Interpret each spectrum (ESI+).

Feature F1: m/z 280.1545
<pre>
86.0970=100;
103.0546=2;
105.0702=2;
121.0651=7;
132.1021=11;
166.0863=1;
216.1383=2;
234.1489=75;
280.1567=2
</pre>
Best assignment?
The ion is C15H22NO4+. Class: Carboxylic acids and derivatives. (p = 1.00). It comes off at 337 s.
Annotated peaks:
- 280.1567 = C15H22NO4+ (precursor)
- 234.1489 = C14H20NO2+ loss of CH2O2
- 132.1021 = C6H14NO2+ loss of C9H8O2
- 121.0651 = C8H9O+ loss of C7H13NO3
- 86.0970 = C5H12N+ loss of C10H10O4

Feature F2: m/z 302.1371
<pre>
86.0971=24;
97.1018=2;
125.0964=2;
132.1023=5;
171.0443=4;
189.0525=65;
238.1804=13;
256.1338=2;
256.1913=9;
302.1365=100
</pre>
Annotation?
Likely formula C15H21NO4 ([M+Na]+, ion C15H21NNaO4+). Class: Carboxylic acids and derivatives. (p = 0.98). It comes off at 338 s.
Annotated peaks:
- 302.1365 = C15H21NNaO4+ (precursor)
- 189.0525 = C9H10NaO3+ loss of C6H11NO
- 132.1023 = C6H14NO2+ loss of C9H7NaO2
- 86.0971 = C5H12N+

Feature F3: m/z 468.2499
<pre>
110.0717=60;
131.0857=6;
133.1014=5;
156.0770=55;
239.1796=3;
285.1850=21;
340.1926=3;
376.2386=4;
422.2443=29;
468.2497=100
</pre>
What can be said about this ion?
The ion is C26H34N3O5+. (p = 0.99). It comes off at 344 s.
Annotated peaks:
- 468.2497 = C26H34N3O5+ (precursor)
- 422.2443 = C25H32N3O3+ loss of CH2O2
- 376.2386 = C24H30N3O+ loss of C2H4O4
- 340.1926 = C21H26NO3+ loss of C5H8N2O2
- 285.1850 = C19H25O2+ loss of C7H9N3O3
- 239.1796 = C18H23+
- 156.0770 = C6H10N3O2+
- 133.1014 = C10H13+
- 131.0857 = C10H11+
- 110.0717 = C5H8N3+

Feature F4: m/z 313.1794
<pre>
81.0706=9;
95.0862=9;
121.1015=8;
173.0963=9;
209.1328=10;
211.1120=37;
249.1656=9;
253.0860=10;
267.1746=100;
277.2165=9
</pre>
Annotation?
The ion is C20H25O3+. (p = 1.00). It comes off at 345 s.
Annotated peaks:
- 267.1746 = C19H23O+ loss of CH2O2
- 211.1120 = C15H15O+ loss of C5H10O2
- 209.1328 = C16H17+ loss of C4H8O3
- 173.0963 = C12H13O+ loss of C8H12O2
- 121.1015 = C9H13+ loss of C11H12O3
- 95.0862 = C7H11+
- 81.0706 = C6H9+

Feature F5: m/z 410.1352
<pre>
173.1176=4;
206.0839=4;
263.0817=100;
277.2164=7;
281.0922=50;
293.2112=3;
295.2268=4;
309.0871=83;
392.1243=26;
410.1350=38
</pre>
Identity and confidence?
Likely formula C21H19N3O6 ([M+H]+, ion C21H20N3O6+). (p = 0.76). It comes off at 355 s.
Annotated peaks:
- 410.1350 = C21H20N3O6+ (precursor)
- 392.1243 = C21H18N3O5+ loss of H2O
- 309.0871 = C17H13N2O4+ loss of C4H7NO2
- 281.0922 = C16H13N2O3+ loss of C5H7NO3
- 263.0817 = C16H11N2O2+ loss of C5H9NO4
Possible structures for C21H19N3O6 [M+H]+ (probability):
- 0.15 CC(O)C(NC(=O)c1cc2c([nH]c3ccccc32)c(-c2ccc(CO)o2)n1)C(=O)O (in silico)
- 0.85 something else

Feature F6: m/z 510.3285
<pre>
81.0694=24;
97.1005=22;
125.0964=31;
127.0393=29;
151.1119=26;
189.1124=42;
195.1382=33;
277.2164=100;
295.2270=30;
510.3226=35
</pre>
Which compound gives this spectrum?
The ion is C24H48NO10+. (p = 0.90). It comes off at 357 s.
Annotated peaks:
- 510.3226 = C24H48NO10+ (precursor)
- 277.2164 = C18H29O2+
- 195.1382 = C12H19O2+
- 189.1124 = C9H17O4+
- 151.1119 = C10H15O+
- 127.0393 = C6H7O3+
- 125.0964 = C8H13O+
- 97.1005 = C7H13+
- 81.0694 = C6H9+

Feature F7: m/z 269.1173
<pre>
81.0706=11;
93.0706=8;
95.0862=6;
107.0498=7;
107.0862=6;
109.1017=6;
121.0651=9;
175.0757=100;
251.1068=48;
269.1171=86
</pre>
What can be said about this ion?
The ion is C17H17O3+. (p = 1.00). It comes off at 361 s.
Annotated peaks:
- 269.1171 = C17H17O3+ (precursor)
- 251.1068 = C17H15O2+ loss of H2O
- 175.0757 = C11H11O2+ loss of C6H6O
- 121.0651 = C8H9O+ loss of C9H8O2
- 107.0862 = C8H11+ loss of C9H6O3
- 107.0498 = C7H7O+ loss of C10H10O2
- 95.0862 = C7H11+ loss of C10H6O3
- 93.0706 = C7H9+ loss of C10H8O3
- 81.0706 = C6H9+ loss of C11H8O3

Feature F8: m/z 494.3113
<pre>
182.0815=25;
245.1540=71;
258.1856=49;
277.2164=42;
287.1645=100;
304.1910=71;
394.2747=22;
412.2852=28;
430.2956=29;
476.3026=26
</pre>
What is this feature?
The ion is C27H44NO7+. (p = 0.94). It comes off at 367 s.
Annotated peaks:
- 476.3026 = C27H42NO6+ loss of H2O
- 430.2956 = C26H40NO4+ loss of CH2O2 + H2O
- 412.2852 = C26H38NO3+ loss of CH6O4
- 394.2747 = C26H36NO2+ loss of CH8O5
- 304.1910 = C18H26NO3+ loss of C9H18O4
- 287.1645 = C18H23O3+
- 277.2164 = C18H29O2+
- 258.1856 = C17H24NO+
- 245.1540 = C16H21O2+
- 182.0815 = C9H12NO3+

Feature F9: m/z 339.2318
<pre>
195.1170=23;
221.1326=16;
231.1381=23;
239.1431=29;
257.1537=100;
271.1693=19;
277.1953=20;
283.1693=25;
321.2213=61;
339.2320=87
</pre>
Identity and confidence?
Best ion formula, uncertain: C23H31O2+. (p = 0.81). It comes off at 371 s.
Annotated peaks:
- 339.2320 = C23H31O2+ (precursor)
- 321.2213 = C23H29O+ loss of H2O
- 283.1693 = C19H23O2+ loss of C4H8
- 277.1953 = C21H25+ loss of C2H6O2
- 271.1693 = C18H23O2+ loss of C5H8
- 257.1537 = C17H21O2+ loss of C6H10
- 239.1431 = C17H19O+ loss of C6H12O
- 231.1381 = C15H19O2+ loss of C8H12
- 221.1326 = C17H17+ loss of C6H14O2
- 195.1170 = C15H15+ loss of C8H16O2

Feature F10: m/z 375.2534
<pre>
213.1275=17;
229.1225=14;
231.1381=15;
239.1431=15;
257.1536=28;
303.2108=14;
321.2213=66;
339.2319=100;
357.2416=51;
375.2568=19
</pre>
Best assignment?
The ion is C23H35O4+. Class: Steroids and steroid derivatives. (p = 1.00). It comes off at 371 s.
Annotated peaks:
- 375.2568 = C23H35O4+ (precursor)
- 339.2319 = C23H31O2+ loss of 2 H2O
- 321.2213 = C23H29O+ loss of 3 H2O
- 303.2108 = C23H27+ loss of H8O4
- 257.1536 = C17H21O2+ loss of C6H14O2
- 231.1381 = C15H19O2+ loss of C8H16O2
- 229.1225 = C15H17O2+ loss of C8H18O2
- 213.1275 = C15H17O+ loss of C8H18O3

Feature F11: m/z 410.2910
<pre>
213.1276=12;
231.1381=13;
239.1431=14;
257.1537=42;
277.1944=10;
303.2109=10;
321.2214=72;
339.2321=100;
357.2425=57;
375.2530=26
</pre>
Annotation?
The ion is C23H40NO5+. Class: Steroids and steroid derivatives. (p = 0.99). It comes off at 371 s.
Annotated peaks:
- 375.2530 = C23H35O4+ loss of H2O + NH3
- 357.2425 = C23H33O3+ loss of 2 H2O + NH3
- 339.2321 = C23H31O2+ loss of H9NO3
- 321.2214 = C23H29O+ loss of H11NO4
- 213.1276 = C15H17O+ loss of C8H23NO4

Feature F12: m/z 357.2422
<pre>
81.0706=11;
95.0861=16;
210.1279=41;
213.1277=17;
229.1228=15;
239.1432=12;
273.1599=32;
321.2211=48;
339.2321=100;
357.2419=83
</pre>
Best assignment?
The ion is C23H33O3+. Class: Steroids and steroid derivatives. (p = 1.00) May be an in-source fragment of F10. It comes off at 371 s.
Annotated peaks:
- 357.2419 = C23H33O3+ (precursor)
- 339.2321 = C23H31O2+ loss of H2O
- 321.2211 = C23H29O+ loss of 2 H2O
- 239.1432 = C17H19O+ loss of C6H14O2
- 229.1228 = C15H17O2+ loss of C8H16O
- 213.1277 = C15H17O+ loss of C8H16O2
- 95.0861 = C7H11+
- 81.0706 = C6H9+

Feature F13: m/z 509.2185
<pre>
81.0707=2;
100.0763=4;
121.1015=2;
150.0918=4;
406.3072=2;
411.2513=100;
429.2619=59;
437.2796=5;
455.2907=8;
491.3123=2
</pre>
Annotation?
Likely formula C24H38O8S ([M+Na]+, ion C24H38NaO8S+). Class: Steroids and steroid derivatives. (p = 0.92). It comes off at 372 s.
Annotated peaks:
- 429.2619 = C24H38NaO5+ loss of SO3
- 411.2513 = C24H36NaO4+ loss of H2O4S
Possible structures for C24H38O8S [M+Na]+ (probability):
- 0.06 CC(CCC(=O)O)C1CCC2C3C(OS(=O)(=O)O)CC4CC(=O)CCC4(C)C3CC(O)C12C
- 0.04 CC(CCC(=O)O)C1CCC2C3C(O)C=C4CC(OS(=O)(=O)O)CCC4(C)C3CC(O)C12C (in silico)
- 0.90 something else

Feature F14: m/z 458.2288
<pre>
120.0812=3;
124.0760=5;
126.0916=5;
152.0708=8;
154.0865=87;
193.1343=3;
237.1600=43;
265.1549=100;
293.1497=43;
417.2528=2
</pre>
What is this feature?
Ion C24H32N3O6+; neutral C24H31N3O6, RDBE 11; structure open. It comes off at 373 s.
Annotated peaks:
- 293.1497 = C15H21N2O4+ loss of C9H11NO2
- 265.1549 = C14H21N2O3+ loss of C10H11NO3
- 237.1600 = C13H21N2O2+
- 154.0865 = C8H12NO2+
- 152.0708 = C8H10NO2+
- 126.0916 = C7H12NO+
- 124.0760 = C7H10NO+

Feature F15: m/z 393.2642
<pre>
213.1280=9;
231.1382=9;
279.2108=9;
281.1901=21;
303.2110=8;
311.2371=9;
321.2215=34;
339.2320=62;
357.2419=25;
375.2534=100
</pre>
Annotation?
Likely formula C23H36O5 ([M+H]+, ion C23H37O5+). (p = 0.92). It comes off at 374 s.
Annotated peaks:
- 375.2534 = C23H35O4+ loss of H2O
- 357.2419 = C23H33O3+ loss of 2 H2O
- 339.2320 = C23H31O2+ loss of 3 H2O
- 321.2215 = C23H29O+ loss of H8O4
- 311.2371 = C22H31O+ loss of CH6O4
- 303.2110 = C23H27+ loss of H10O5
- 281.1901 = C20H25O+ loss of C3H12O4
- 279.2108 = C21H27+ loss of C2H10O5
- 231.1382 = C15H19O2+ loss of C8H18O3
- 213.1280 = C15H17O+ loss of C8H20O4
Possible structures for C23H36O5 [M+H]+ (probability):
- 0.17 CC(CC(=O)O)C1CCC2C3C(=O)CC4CC(O)CCC4(C)C3CC(O)C12C
- 0.12 20,22-dihydrodigoxigenin, CC12CCC(O)CC1CCC1C2CC(O)C2(C)C(C3COC(=O)C3)CCC12O
- 0.71 something else

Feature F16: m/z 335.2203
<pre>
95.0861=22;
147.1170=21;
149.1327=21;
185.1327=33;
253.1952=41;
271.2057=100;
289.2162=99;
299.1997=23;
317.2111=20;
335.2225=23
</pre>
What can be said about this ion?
Likely formula C20H30O4 ([M+H]+, ion C20H31O4+). (p = 0.94). It comes off at 378 s.
Annotated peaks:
- 335.2225 = C20H31O4+ (precursor)
- 317.2111 = C20H29O3+ loss of H2O
- 289.2162 = C19H29O2+ loss of CH2O2
- 271.2057 = C19H27O+ loss of CH2O2 + H2O
- 253.1952 = C19H25+ loss of CH6O4
- 185.1327 = C14H17+ loss of C6H14O4
- 149.1327 = C11H17+ loss of C9H14O4
- 147.1170 = C11H15+ loss of C9H16O4
- 95.0861 = C7H11+
Possible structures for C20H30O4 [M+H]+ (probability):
- 0.09 Agathic acid, C=C1CCC2C(C)(C(=O)O)CCCC2(C)C1CCC(C)=CC(=O)O
- 0.09 C=CC1(C)CC(O)C2(CCC3C(C)(C(=O)O)CCCC3(C)C2=O)C1
- 0.07 CC1(C(=O)O)CCCC2(C)C3CCC4CC3(CCC12)CC4C(=O)O
- 0.75 something else

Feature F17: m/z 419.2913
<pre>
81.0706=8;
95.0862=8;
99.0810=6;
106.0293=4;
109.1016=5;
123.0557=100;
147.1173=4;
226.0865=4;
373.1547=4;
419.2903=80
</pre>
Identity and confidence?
Ion C24H39N2O4+; neutral C24H38N2O4, RDBE 7; structure open. It comes off at 387 s.
Annotated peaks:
- 419.2903 = C24H39N2O4+ (precursor)
- 226.0865 = C14H12NO2+ loss of C10H27NO2
- 123.0557 = C6H7N2O+
- 109.1016 = C8H13+
- 106.0293 = C6H4NO+
- 99.0810 = C6H11O+
- 95.0862 = C7H11+
- 81.0706 = C6H9+

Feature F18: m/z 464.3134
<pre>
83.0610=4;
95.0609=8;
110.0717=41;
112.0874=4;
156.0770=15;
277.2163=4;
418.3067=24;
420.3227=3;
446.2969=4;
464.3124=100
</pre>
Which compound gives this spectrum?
The ion is C25H42N3O5+. Class: Carboxylic acids and derivatives. (p = 0.98). It comes off at 388 s.
Annotated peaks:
- 464.3124 = C25H42N3O5+ (precursor)
- 420.3227 = C24H42N3O3+ loss of CO2
- 418.3067 = C24H40N3O3+ loss of CH2O2
- 277.2163 = C18H29O2+ loss of C7H13N3O3
- 156.0770 = C6H10N3O2+
- 112.0874 = C5H10N3+
- 110.0717 = C5H8N3+
- 95.0609 = C5H7N2+
- 83.0610 = C4H7N2+

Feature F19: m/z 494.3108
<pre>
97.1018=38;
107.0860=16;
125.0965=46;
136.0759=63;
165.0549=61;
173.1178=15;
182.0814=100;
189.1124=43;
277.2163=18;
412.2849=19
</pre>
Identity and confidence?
Likely formula C27H43NO7 ([M+H]+, ion C27H44NO7+). Class: Carboxylic acids and derivatives. (p = 0.96). It comes off at 391 s.
Annotated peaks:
- 412.2849 = C26H38NO3+ loss of CH6O4
- 277.2163 = C18H29O2+
- 189.1124 = C9H17O4+
- 182.0814 = C9H12NO3+
- 173.1178 = C9H17O3+
- 165.0549 = C9H9O3+
- 136.0759 = C8H10NO+
- 125.0965 = C8H13O+
- 107.0860 = C8H11+
- 97.1018 = C7H13+

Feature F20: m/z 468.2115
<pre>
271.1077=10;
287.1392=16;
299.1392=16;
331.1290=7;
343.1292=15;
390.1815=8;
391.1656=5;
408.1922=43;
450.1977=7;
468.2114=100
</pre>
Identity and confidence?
Likely formula C25H29N3O6 ([M+H]+, ion C25H30N3O6+). Class: Tetrapyrroles and derivatives. (p = 0.97). It comes off at 391 s.
Annotated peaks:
- 468.2114 = C25H30N3O6+ (precursor)
- 408.1922 = C23H26N3O4+ loss of C2H4O2
- 391.1656 = C23H23N2O4+ loss of C2H7NO2
- 390.1815 = C23H24N3O3+ loss of C2H6O3
- 343.1292 = C18H19N2O5+ loss of C7H11NO
- 331.1290 = C17H19N2O5+ loss of C8H11NO
- 299.1392 = C17H19N2O3+ loss of C8H11NO3
- 287.1392 = C16H19N2O3+ loss of C9H11NO3
- 271.1077 = C15H15N2O3+ loss of C10H15NO3
Possible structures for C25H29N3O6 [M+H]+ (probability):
- 0.10 CCC1=C(C)C(=Cc2[nH]c(C=C3NC(=O)C(C)=C3CCC(=O)O)c(CCC(=O)O)c2C)NC1=O (in silico)
- 0.03 CCC1=C(C)C(=O)NC1=Cc1[nH]c(C=C2NC(=O)C(C)=C2CCC(=O)O)c(CCC(=O)O)c1C (in silico)
- 0.87 something else

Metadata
Organism: Mus musculus
MS platform: Q Exactive
Preparation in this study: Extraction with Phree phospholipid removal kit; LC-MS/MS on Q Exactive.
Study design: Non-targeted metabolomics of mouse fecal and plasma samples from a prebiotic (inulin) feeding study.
Sample metadata: treatment: inulin prebiotic; extract: Phree phospholipid removal kit; material: feces
Study: Plasma and Fecal Samples
Repository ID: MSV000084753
